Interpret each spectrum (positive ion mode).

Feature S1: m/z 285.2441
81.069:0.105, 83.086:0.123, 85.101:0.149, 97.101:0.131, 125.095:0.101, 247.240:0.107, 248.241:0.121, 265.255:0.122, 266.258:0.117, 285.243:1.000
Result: Composition C17H33O3+; not identified further. Confidence 0.99. Observed at 381 s.
Assigned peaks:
81.069: C6H9+
83.086: C6H11+
85.101: C6H13+
97.101: C7H13+
125.095: C8H13O+
285.243: C17H33O3+ (precursor)

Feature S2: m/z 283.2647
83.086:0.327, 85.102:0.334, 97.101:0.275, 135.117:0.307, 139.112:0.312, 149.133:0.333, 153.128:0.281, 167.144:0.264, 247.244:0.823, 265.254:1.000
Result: Composition C18H35O2+; not identified further. Confidence 1.00. Observed at 379 s.
Assigned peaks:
83.086: C6H11+
85.102: C6H13+
97.101: C7H13+
135.117: C10H15+
139.112: C9H15O+
149.133: C11H17+
153.128: C10H17O+
167.144: C11H19O+
247.244: C18H31+ (loss of 2 H2O)
265.254: C18H33O+ (loss of H2O)

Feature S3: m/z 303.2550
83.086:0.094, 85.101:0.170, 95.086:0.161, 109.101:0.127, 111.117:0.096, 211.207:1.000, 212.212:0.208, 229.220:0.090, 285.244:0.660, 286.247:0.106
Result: MG 14:0, C17H34O4, [M+H]+ (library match). The spectrum gives chain length, not branching or attachment site. (monoacylglycerol). Observed at 381 s.
Assigned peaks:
83.086: C6H11+
85.101: C6H13+
95.086: C7H11+
109.101: C8H13+
111.117: C8H15+
211.207: C14H27O+ (loss of C3H8O3)
285.244: C17H33O3+ (loss of H2O)

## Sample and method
Species: Homo sapiens
MS platform: impact
Preparation in this study: Dry fecal swabs extracted with ethanol-water (9:1), internal standards sulfamethizole and sulfachloropyridazine; C18 reverse-phase UHPLC, Bruker Maxis Impact HD, ESI positive LC-MS/MS.
Material: feces
Time: day 24
Clinical group: healthy
Method: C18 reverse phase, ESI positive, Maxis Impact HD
Extract: ethanol-water (9:1)
Dataset: Malawi Legume Study
Keywords: Stool, metabolomics
